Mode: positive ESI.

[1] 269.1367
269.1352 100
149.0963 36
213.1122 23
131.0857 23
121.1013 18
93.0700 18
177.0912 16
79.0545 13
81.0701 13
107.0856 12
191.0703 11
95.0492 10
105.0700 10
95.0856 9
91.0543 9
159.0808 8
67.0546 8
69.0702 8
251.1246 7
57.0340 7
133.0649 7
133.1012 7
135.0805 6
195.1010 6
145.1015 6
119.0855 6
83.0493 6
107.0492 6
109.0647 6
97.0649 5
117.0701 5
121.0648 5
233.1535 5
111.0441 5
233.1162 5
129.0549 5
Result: Unassigned. tR 2.2 min.

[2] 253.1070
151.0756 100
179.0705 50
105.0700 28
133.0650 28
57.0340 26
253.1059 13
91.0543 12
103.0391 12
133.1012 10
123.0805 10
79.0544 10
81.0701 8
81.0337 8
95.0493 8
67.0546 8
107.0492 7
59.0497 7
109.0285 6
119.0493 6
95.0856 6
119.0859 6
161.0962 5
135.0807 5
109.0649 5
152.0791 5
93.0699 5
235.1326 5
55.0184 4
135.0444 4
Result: Likely formula C13H16O5 ([M+H]+, ion C13H17O5+). tR 2.1 min.
Peak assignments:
  m/z 55.0184 C3H3O+
  m/z 57.0340 C3H5O+
  m/z 59.0497 C3H7O+
  m/z 67.0546 C5H7+
  m/z 79.0544 C6H7+
  m/z 81.0337 C5H5O+
  m/z 81.0701 C6H9+
  m/z 91.0543 C7H7+
  m/z 93.0699 C7H9+
  m/z 95.0493 C6H7O+
  m/z 95.0856 C7H11+
  m/z 103.0391 C4H7O3+
  m/z 105.0700 C8H9+
  m/z 107.0492 C7H7O+
  m/z 109.0285 C6H5O2+
  m/z 109.0649 C7H9O+
  m/z 119.0493 C8H7O+
  m/z 119.0859 C9H11+
  m/z 123.0805 C8H11O+
  m/z 133.0650 C9H9O+
  m/z 133.1012 C10H13+
  m/z 135.0444 C8H7O2+
  m/z 135.0807 C9H11O+
  m/z 151.0756 C9H11O2+
  m/z 161.0962 C11H13O+ (loss of C2H4O4)
  m/z 179.0705 C10H11O3+ (loss of C3H6O2)
  m/z 253.1059 C13H17O5+ precursor

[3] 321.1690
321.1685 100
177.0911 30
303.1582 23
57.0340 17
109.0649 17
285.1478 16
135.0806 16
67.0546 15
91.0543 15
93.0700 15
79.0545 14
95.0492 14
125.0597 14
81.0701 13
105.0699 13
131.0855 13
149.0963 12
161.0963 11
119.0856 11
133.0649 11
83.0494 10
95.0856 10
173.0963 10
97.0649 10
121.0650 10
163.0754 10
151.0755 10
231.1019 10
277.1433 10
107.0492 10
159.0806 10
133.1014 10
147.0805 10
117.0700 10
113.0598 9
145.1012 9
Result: Likely formula C18H24O5 ([M+H]+, ion C18H25O5+). tR 2.6 min.
Peak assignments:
  m/z 57.0340 C3H5O+
  m/z 67.0546 C5H7+
  m/z 79.0545 C6H7+
  m/z 81.0701 C6H9+
  m/z 83.0494 C5H7O+
  m/z 91.0543 C7H7+
  m/z 93.0700 C7H9+
  m/z 95.0492 C6H7O+
  m/z 95.0856 C7H11+
  m/z 97.0649 C6H9O+
  m/z 105.0699 C8H9+
  m/z 107.0492 C7H7O+
  m/z 109.0649 C7H9O+
  m/z 113.0598 C6H9O2+
  m/z 117.0700 C9H9+
  m/z 119.0856 C9H11+
  m/z 121.0650 C8H9O+
  m/z 125.0597 C7H9O2+
  m/z 131.0855 C10H11+
  m/z 133.0649 C9H9O+
  m/z 133.1014 C10H13+
  m/z 135.0806 C9H11O+
  m/z 145.1012 C11H13+
  m/z 147.0805 C10H11O+
  m/z 149.0963 C10H13O+
  m/z 151.0755 C9H11O2+
  m/z 159.0806 C11H11O+
  m/z 161.0963 C11H13O+
  m/z 163.0754 C10H11O2+
  m/z 173.0963 C12H13O+
  m/z 177.0911 C11H13O2+
  m/z 231.1019 C14H15O3+ (loss of C4H10O2)
  m/z 277.1433 C16H21O4+ (loss of C2H4O)
  m/z 285.1478 C18H21O3+ (loss of 2 H2O)
  m/z 303.1582 C18H23O4+ (loss of H2O)
  m/z 321.1685 C18H25O5+ precursor

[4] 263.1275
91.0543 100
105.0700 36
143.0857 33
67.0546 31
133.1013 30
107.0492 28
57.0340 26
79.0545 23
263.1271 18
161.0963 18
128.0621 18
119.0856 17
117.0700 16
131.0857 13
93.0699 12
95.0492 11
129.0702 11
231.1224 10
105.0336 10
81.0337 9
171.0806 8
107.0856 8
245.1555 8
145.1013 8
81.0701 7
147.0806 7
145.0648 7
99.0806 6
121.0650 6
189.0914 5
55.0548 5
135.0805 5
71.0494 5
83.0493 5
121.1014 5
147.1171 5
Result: Composition C15H19O4+; not identified further. tR 2.6 min.
Peak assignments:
  m/z 55.0548 C4H7+
  m/z 57.0340 C3H5O+
  m/z 67.0546 C5H7+
  m/z 71.0494 C4H7O+
  m/z 79.0545 C6H7+
  m/z 81.0337 C5H5O+
  m/z 81.0701 C6H9+
  m/z 83.0493 C5H7O+
  m/z 91.0543 C7H7+
  m/z 93.0699 C7H9+
  m/z 95.0492 C6H7O+
  m/z 99.0806 C6H11O+
  m/z 105.0336 C7H5O+
  m/z 105.0700 C8H9+
  m/z 107.0492 C7H7O+
  m/z 107.0856 C8H11+
  m/z 117.0700 C9H9+
  m/z 119.0856 C9H11+
  m/z 121.0650 C8H9O+
  m/z 121.1014 C9H13+
  m/z 128.0621 C10H8+•
  m/z 129.0702 C10H9+
  m/z 131.0857 C10H11+
  m/z 133.1013 C10H13+
  m/z 135.0805 C9H11O+
  m/z 143.0857 C11H11+
  m/z 145.0648 C10H9O+
  m/z 145.1013 C11H13+
  m/z 147.0806 C10H11O+
  m/z 147.1171 C11H15+
  m/z 161.0963 C11H13O+
  m/z 171.0806 C12H11O+ (loss of C3H8O3)
  m/z 189.0914 C12H13O2+ (loss of C3H6O2)
  m/z 263.1271 C15H19O4+ precursor

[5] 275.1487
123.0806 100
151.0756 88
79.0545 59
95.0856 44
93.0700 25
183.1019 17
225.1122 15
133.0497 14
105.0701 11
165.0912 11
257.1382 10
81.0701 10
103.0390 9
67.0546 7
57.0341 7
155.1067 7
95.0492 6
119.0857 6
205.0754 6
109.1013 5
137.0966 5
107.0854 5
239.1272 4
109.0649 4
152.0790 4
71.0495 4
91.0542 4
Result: Likely formula C13H22O6 ([M+H]+, ion C13H23O6+). tR 2.2 min.
Peak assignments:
  m/z 57.0341 C3H5O+
  m/z 67.0546 C5H7+
  m/z 71.0495 C4H7O+
  m/z 79.0545 C6H7+
  m/z 81.0701 C6H9+
  m/z 91.0542 C7H7+
  m/z 93.0700 C7H9+
  m/z 95.0492 C6H7O+
  m/z 95.0856 C7H11+
  m/z 103.0390 C4H7O3+
  m/z 105.0701 C8H9+
  m/z 107.0854 C8H11+
  m/z 109.0649 C7H9O+
  m/z 109.1013 C8H13+
  m/z 119.0857 C9H11+
  m/z 123.0806 C8H11O+
  m/z 133.0497 C5H9O4+
  m/z 137.0966 C9H13O+
  m/z 151.0756 C9H11O2+
  m/z 155.1067 C9H15O2+
  m/z 165.0912 C10H13O2+
  m/z 183.1019 C10H15O3+ (loss of C3H8O3)
  m/z 225.1122 C12H17O4+ (loss of CH6O2)
  m/z 239.1272 C13H19O4+ (loss of 2 H2O)
  m/z 257.1382 C13H21O5+ (loss of H2O)

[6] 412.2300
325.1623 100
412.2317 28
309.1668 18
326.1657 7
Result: Not annotated. tR 2.1 min.

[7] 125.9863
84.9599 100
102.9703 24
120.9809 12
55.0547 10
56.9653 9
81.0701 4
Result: Unknown. tR 2.0 min.

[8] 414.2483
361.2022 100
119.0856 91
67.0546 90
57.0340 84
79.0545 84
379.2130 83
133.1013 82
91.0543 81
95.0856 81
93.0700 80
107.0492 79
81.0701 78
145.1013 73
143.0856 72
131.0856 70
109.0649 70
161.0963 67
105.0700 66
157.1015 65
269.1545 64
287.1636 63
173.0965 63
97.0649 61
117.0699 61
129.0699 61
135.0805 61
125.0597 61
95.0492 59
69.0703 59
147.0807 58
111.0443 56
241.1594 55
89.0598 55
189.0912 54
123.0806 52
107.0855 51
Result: Composition C21H36NO7+; not identified further. tR 2.6 min.
Peak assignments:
  m/z 57.0340 C3H5O+
  m/z 67.0546 C5H7+
  m/z 69.0703 C5H9+
  m/z 79.0545 C6H7+
  m/z 81.0701 C6H9+
  m/z 89.0598 C4H9O2+
  m/z 91.0543 C7H7+
  m/z 93.0700 C7H9+
  m/z 95.0492 C6H7O+
  m/z 95.0856 C7H11+
  m/z 97.0649 C6H9O+
  m/z 105.0700 C8H9+
  m/z 107.0492 C7H7O+
  m/z 107.0855 C8H11+
  m/z 109.0649 C7H9O+
  m/z 111.0443 C6H7O2+
  m/z 117.0699 C9H9+
  m/z 119.0856 C9H11+
  m/z 123.0806 C8H11O+
  m/z 125.0597 C7H9O2+
  m/z 129.0699 C10H9+
  m/z 131.0856 C10H11+
  m/z 133.1013 C10H13+
  m/z 135.0805 C9H11O+
  m/z 143.0856 C11H11+
  m/z 145.1013 C11H13+
  m/z 147.0807 C10H11O+
  m/z 157.1015 C12H13+
  m/z 161.0963 C11H13O+
  m/z 173.0965 C12H13O+
  m/z 189.0912 C12H13O2+
  m/z 269.1545 C18H21O2+
  m/z 287.1636 C18H23O3+
  m/z 361.2022 C21H29O5+ (loss of 2 H2O + NH3)
  m/z 379.2130 C21H31O6+ (loss of H2O + NH3)

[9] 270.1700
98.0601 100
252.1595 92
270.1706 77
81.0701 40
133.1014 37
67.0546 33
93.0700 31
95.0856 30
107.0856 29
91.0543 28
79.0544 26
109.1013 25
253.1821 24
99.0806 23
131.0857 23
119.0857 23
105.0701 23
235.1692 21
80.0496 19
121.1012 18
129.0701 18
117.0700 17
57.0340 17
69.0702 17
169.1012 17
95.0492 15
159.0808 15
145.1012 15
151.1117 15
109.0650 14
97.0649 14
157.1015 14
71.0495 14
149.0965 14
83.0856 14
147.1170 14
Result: Likely formula C14H23NO4 ([M+H]+, ion C14H24NO4+). tR 2.6 min.
Peak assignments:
  m/z 57.0340 C3H5O+
  m/z 67.0546 C5H7+
  m/z 69.0702 C5H9+
  m/z 71.0495 C4H7O+
  m/z 79.0544 C6H7+
  m/z 80.0496 C5H6N+
  m/z 81.0701 C6H9+
  m/z 83.0856 C6H11+
  m/z 91.0543 C7H7+
  m/z 93.0700 C7H9+
  m/z 95.0492 C6H7O+
  m/z 95.0856 C7H11+
  m/z 97.0649 C6H9O+
  m/z 98.0601 C5H8NO+
  m/z 99.0806 C6H11O+
  m/z 105.0701 C8H9+
  m/z 107.0856 C8H11+
  m/z 109.0650 C7H9O+
  m/z 109.1013 C8H13+
  m/z 117.0700 C9H9+
  m/z 119.0857 C9H11+
  m/z 121.1012 C9H13+
  m/z 129.0701 C10H9+
  m/z 131.0857 C10H11+
  m/z 133.1014 C10H13+
  m/z 145.1012 C11H13+
  m/z 147.1170 C11H15+
  m/z 149.0965 C10H13O+
  m/z 151.1117 C10H15O+
  m/z 157.1015 C12H13+
  m/z 159.0808 C11H11O+
  m/z 169.1012 C13H13+
  m/z 252.1595 C14H22NO3+ (loss of H2O)
  m/z 270.1706 C14H24NO4+ precursor

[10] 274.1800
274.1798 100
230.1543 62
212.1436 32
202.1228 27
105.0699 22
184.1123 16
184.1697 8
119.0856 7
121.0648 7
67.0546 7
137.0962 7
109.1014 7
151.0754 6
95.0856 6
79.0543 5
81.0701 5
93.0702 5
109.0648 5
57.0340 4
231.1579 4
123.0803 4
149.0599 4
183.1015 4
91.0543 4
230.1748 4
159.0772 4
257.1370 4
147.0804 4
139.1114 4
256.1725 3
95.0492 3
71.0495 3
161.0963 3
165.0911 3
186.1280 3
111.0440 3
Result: Likely formula C17H23NO2 ([M+H]+, ion C17H24NO2+). tR 2.0 min.
Peak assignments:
  m/z 57.0340 C3H5O+
  m/z 67.0546 C5H7+
  m/z 71.0495 C4H7O+
  m/z 79.0543 C6H7+
  m/z 81.0701 C6H9+
  m/z 91.0543 C7H7+
  m/z 93.0702 C7H9+
  m/z 95.0492 C6H7O+
  m/z 95.0856 C7H11+
  m/z 105.0699 C8H9+
  m/z 109.0648 C7H9O+
  m/z 109.1014 C8H13+
  m/z 111.0440 C6H7O2+
  m/z 119.0856 C9H11+
  m/z 121.0648 C8H9O+
  m/z 123.0803 C8H11O+
  m/z 137.0962 C9H13O+
  m/z 139.1114 C9H15O+
  m/z 147.0804 C10H11O+
  m/z 149.0599 C9H9O2+
  m/z 151.0754 C9H11O2+
  m/z 161.0963 C11H13O+
  m/z 165.0911 C10H13O2+
  m/z 184.1123 C13H14N+ (loss of C4H10O2)
  m/z 186.1280 C13H16N+ (loss of C4H8O2)
  m/z 202.1228 C13H16NO+ (loss of C4H8O)
  m/z 212.1436 C15H18N+ (loss of C2H6O2)
  m/z 230.1543 C15H20NO+ (loss of C2H4O)
  m/z 274.1798 C17H24NO2+ precursor

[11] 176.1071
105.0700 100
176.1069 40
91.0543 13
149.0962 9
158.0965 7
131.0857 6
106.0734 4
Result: Composition C11H14NO+; not identified further. tR 2.4 min.
Peak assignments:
  m/z 91.0543 C7H7+ (loss of C4H7NO)
  m/z 105.0700 C8H9+ (loss of C3H5NO)
  m/z 131.0857 C10H11+ (loss of CH3NO)
  m/z 149.0962 C10H13O+ (loss of HCN)
  m/z 158.0965 C11H12N+ (loss of H2O)
  m/z 176.1069 C11H14NO+ precursor

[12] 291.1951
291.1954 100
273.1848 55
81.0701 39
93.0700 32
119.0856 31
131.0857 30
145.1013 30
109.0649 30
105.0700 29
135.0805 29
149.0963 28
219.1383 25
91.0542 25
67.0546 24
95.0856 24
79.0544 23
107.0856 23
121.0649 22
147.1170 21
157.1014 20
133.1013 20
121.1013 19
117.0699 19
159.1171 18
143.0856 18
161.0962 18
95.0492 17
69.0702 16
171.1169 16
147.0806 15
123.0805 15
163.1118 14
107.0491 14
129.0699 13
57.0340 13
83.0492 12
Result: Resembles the [M+H]+ spectrum of 8-[3-oxo-2-[(E)-pent-2-enyl]cyclopenten-1-yl]octanoic acid (CCC=CCC1=C(CCCCCCCC(=O)O)CCC1=O, m/z 293.2111); the precursor differs by -H2. So [M+H]+ of C18H26O3. Probably two fewer hydrogens (one more ring or double bond); the site is not known. The scaffold is a hypothesis. tR 2.6 min.
Peak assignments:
  m/z 79.0544 C6H7+
  m/z 81.0701 C6H9+
  m/z 91.0542 C7H7+
  m/z 93.0700 C7H9+
  m/z 95.0492 C6H7O+
  m/z 95.0856 C7H11+
  m/z 105.0700 C8H9+
  m/z 107.0491 C7H7O+
  m/z 107.0856 C8H11+
  m/z 109.0649 C7H9O+
  m/z 117.0699 C9H9+
  m/z 119.0856 C9H11+
  m/z 121.0649 C8H9O+
  m/z 121.1013 C9H13+
  m/z 123.0805 C8H11O+
  m/z 129.0699 C10H9+
  m/z 131.0857 C10H11+
  m/z 133.1013 C10H13+
  m/z 135.0805 C9H11O+
  m/z 143.0856 C11H11+
  m/z 145.1013 C11H13+
  m/z 147.0806 C10H11O+
  m/z 147.1170 C11H15+
  m/z 149.0963 C10H13O+
  m/z 157.1014 C12H13+
  m/z 159.1171 C12H15+
  m/z 161.0962 C11H13O+
  m/z 163.1118 C11H15O+
  m/z 171.1169 C13H15+
  m/z 219.1383 C14H19O2+ (loss of C4H8O)
  m/z 273.1848 C18H25O2+ (loss of H2O)
  m/z 291.1954 C18H27O3+ precursor

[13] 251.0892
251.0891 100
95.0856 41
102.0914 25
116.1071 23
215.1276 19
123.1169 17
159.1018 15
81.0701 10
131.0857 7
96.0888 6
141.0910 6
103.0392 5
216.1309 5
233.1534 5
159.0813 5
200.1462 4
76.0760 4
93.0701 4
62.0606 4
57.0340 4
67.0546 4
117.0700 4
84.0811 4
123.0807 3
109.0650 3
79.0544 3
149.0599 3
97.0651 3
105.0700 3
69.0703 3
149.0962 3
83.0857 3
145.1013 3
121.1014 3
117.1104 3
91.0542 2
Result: Composition C11H16NaO5+; not identified further. Another ion of the same compound would help confirm this. tR 1.9 min.
Peak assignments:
  m/z 57.0340 C3H5O+
  m/z 67.0546 C5H7+
  m/z 69.0703 C5H9+
  m/z 79.0544 C6H7+
  m/z 81.0701 C6H9+
  m/z 83.0857 C6H11+
  m/z 91.0542 C7H7+
  m/z 93.0701 C7H9+
  m/z 95.0856 C7H11+
  m/z 97.0651 C6H9O+
  m/z 103.0392 C4H7O3+
  m/z 105.0700 C8H9+
  m/z 109.0650 C7H9O+
  m/z 117.0700 C9H9+
  m/z 121.1014 C9H13+
  m/z 123.0807 C8H11O+
  m/z 123.1169 C9H15+
  m/z 131.0857 C10H11+
  m/z 141.0910 C8H13O2+
  m/z 149.0599 C9H9O2+
  m/z 149.0962 C10H13O+
  m/z 159.0813 C11H11O+ (loss of H5NaO4)
  m/z 159.1018 C8H15O3+ (loss of C3HNaO2)
  m/z 251.0891 C11H16NaO5+ precursor

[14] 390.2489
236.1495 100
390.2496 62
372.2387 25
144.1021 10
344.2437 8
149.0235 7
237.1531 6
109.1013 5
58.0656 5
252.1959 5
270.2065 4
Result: Ion formula probably C19H36NO7+. tR 2.1 min.
Peak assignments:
  m/z 58.0656 C3H8N+
  m/z 109.1013 C8H13+
  m/z 144.1021 C7H14NO2+
  m/z 149.0235 C8H5O3+
  m/z 236.1495 C10H22NO5+
  m/z 252.1959 C15H26NO2+
  m/z 270.2065 C15H28NO3+
  m/z 344.2437 C18H34NO5+ (loss of CH2O2)
  m/z 372.2387 C19H34NO6+ (loss of H2O)
  m/z 390.2496 C19H36NO7+ precursor

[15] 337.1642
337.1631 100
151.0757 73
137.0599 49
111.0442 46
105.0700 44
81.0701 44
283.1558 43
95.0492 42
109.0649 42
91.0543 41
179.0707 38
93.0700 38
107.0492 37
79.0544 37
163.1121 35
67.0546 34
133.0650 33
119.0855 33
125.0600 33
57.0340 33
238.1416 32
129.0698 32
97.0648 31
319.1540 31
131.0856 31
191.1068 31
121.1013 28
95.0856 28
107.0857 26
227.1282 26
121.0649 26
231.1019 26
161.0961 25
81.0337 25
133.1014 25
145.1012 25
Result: Composition C18H25O6+; not identified further. tR 2.4 min.
Peak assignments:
  m/z 57.0340 C3H5O+
  m/z 67.0546 C5H7+
  m/z 79.0544 C6H7+
  m/z 81.0337 C5H5O+
  m/z 81.0701 C6H9+
  m/z 91.0543 C7H7+
  m/z 93.0700 C7H9+
  m/z 95.0492 C6H7O+
  m/z 95.0856 C7H11+
  m/z 97.0648 C6H9O+
  m/z 105.0700 C8H9+
  m/z 107.0492 C7H7O+
  m/z 107.0857 C8H11+
  m/z 109.0649 C7H9O+
  m/z 111.0442 C6H7O2+
  m/z 119.0855 C9H11+
  m/z 121.0649 C8H9O+
  m/z 121.1013 C9H13+
  m/z 125.0600 C7H9O2+
  m/z 129.0698 C10H9+
  m/z 131.0856 C10H11+
  m/z 133.0650 C9H9O+
  m/z 133.1014 C10H13+
  m/z 137.0599 C8H9O2+
  m/z 145.1012 C11H13+
  m/z 151.0757 C9H11O2+
  m/z 161.0961 C11H13O+
  m/z 163.1121 C11H15O+
  m/z 179.0707 C10H11O3+
  m/z 191.1068 C12H15O2+
  m/z 227.1282 C12H19O4+
  m/z 231.1019 C14H15O3+
  m/z 283.1558 C15H23O5+ (loss of C3H2O)
  m/z 319.1540 C18H23O5+ (loss of H2O)
  m/z 337.1631 C18H25O6+ precursor

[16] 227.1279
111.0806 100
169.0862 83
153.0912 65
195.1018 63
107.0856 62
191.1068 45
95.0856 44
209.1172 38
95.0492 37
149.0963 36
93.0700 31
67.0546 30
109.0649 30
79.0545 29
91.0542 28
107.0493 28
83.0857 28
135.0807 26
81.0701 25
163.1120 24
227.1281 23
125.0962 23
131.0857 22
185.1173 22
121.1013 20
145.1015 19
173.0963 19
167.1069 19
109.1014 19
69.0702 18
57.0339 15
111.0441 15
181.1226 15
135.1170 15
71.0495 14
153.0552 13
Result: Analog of Methyl jasmonate (CCC=CCC1C(=O)CCC1CC(=O)OC); mass difference +1.9793, +O -CH2. Formula C12H18O4, [M+H]+. The link is tentative. May be an in-source fragment of scan 15. tR 2.5 min.
Peak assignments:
  m/z 57.0339 C3H5O+
  m/z 67.0546 C5H7+
  m/z 69.0702 C5H9+
  m/z 71.0495 C4H7O+
  m/z 79.0545 C6H7+
  m/z 81.0701 C6H9+
  m/z 83.0857 C6H11+
  m/z 91.0542 C7H7+
  m/z 93.0700 C7H9+
  m/z 95.0492 C6H7O+
  m/z 95.0856 C7H11+
  m/z 107.0493 C7H7O+
  m/z 107.0856 C8H11+
  m/z 109.0649 C7H9O+
  m/z 109.1014 C8H13+
  m/z 111.0441 C6H7O2+
  m/z 111.0806 C7H11O+
  m/z 121.1013 C9H13+
  m/z 125.0962 C8H13O+
  m/z 131.0857 C10H11+ (loss of C2H8O4)
  m/z 135.0807 C9H11O+ (loss of C3H8O3)
  m/z 149.0963 C10H13O+ (loss of C2H6O3)
  m/z 153.0552 C8H9O3+ (loss of C4H10O)
  m/z 153.0912 C9H13O2+ (loss of C3H6O2)
  m/z 163.1120 C11H15O+ (loss of CH2O2 + H2O)
  m/z 167.1069 C10H15O2+ (loss of C2H4O2)
  m/z 169.0862 C9H13O3+ (loss of C3H6O)
  m/z 191.1068 C12H15O2+ (loss of 2 H2O)
  m/z 195.1018 C11H15O3+ (loss of CH4O)
  m/z 209.1172 C12H17O3+ (loss of H2O)
  m/z 227.1281 C12H19O4+ precursor

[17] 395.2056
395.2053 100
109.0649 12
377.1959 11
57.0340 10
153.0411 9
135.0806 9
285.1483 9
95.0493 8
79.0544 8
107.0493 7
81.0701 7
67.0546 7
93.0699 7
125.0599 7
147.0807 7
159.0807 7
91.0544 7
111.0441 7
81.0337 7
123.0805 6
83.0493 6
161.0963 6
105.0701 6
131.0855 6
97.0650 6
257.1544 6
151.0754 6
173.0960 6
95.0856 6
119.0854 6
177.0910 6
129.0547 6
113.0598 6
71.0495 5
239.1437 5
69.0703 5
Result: Ion formula probably C21H31O7+. tR 2.4 min.
Peak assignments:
  m/z 57.0340 C3H5O+
  m/z 67.0546 C5H7+
  m/z 69.0703 C5H9+
  m/z 71.0495 C4H7O+
  m/z 79.0544 C6H7+
  m/z 81.0337 C5H5O+
  m/z 81.0701 C6H9+
  m/z 83.0493 C5H7O+
  m/z 91.0544 C7H7+
  m/z 93.0699 C7H9+
  m/z 95.0493 C6H7O+
  m/z 95.0856 C7H11+
  m/z 97.0650 C6H9O+
  m/z 105.0701 C8H9+
  m/z 107.0493 C7H7O+
  m/z 109.0649 C7H9O+
  m/z 111.0441 C6H7O2+
  m/z 113.0598 C6H9O2+
  m/z 119.0854 C9H11+
  m/z 123.0805 C8H11O+
  m/z 125.0599 C7H9O2+
  m/z 129.0547 C6H9O3+
  m/z 131.0855 C10H11+
  m/z 135.0806 C9H11O+
  m/z 147.0807 C10H11O+
  m/z 151.0754 C9H11O2+
  m/z 159.0807 C11H11O+
  m/z 161.0963 C11H13O+
  m/z 173.0960 C12H13O+
  m/z 177.0910 C11H13O2+
  m/z 257.1544 C17H21O2+
  m/z 285.1483 C18H21O3+
  m/z 377.1959 C21H29O6+ (loss of H2O)
  m/z 395.2053 C21H31O7+ precursor

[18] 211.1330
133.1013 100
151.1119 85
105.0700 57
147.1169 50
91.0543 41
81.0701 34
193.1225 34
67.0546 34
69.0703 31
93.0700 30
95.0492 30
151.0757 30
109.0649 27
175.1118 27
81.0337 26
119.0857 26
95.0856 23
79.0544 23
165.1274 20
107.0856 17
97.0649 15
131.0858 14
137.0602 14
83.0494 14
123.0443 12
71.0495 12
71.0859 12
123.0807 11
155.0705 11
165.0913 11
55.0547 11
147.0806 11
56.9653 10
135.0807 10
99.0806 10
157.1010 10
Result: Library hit: Jasmonic acid; C12H18O3; [M+H]+; CCC=CCC1C(=O)CCC1CC(=O)O. (Fatty Acyls). tR 2.2 min.
Peak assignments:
  m/z 55.0547 C4H7+
  m/z 67.0546 C5H7+
  m/z 69.0703 C5H9+
  m/z 71.0495 C4H7O+
  m/z 79.0544 C6H7+
  m/z 81.0701 C6H9+
  m/z 83.0494 C5H7O+
  m/z 91.0543 C7H7+
  m/z 93.0700 C7H9+
  m/z 95.0492 C6H7O+
  m/z 95.0856 C7H11+
  m/z 97.0649 C6H9O+
  m/z 105.0700 C8H9+
  m/z 107.0856 C8H11+
  m/z 109.0649 C7H9O+
  m/z 119.0857 C9H11+ (loss of C3H8O3)
  m/z 123.0807 C8H11O+ (loss of C4H8O2)
  m/z 131.0858 C10H11+ (loss of C2H8O3)
  m/z 133.1013 C10H13+ (loss of C2H6O3)
  m/z 137.0602 C8H9O2+ (loss of C4H10O)
  m/z 147.1169 C11H15+ (loss of CH2O2 + H2O)
  m/z 151.0757 C9H11O2+ (loss of C3H8O)
  m/z 151.1119 C10H15O+ (loss of C2H4O2)
  m/z 155.0705 C8H11O3+ (loss of C4H8)
  m/z 165.1274 C11H17O+ (loss of CH2O2)
  m/z 175.1118 C12H15O+ (loss of 2 H2O)
  m/z 193.1225 C12H17O2+ (loss of H2O)

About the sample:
Source given for the study: environmental samples
MS platform: Q Exactive
Preparation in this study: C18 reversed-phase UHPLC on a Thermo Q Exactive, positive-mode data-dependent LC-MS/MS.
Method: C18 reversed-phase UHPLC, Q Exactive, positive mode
Project: EMP 500 Metabolomics
Tags: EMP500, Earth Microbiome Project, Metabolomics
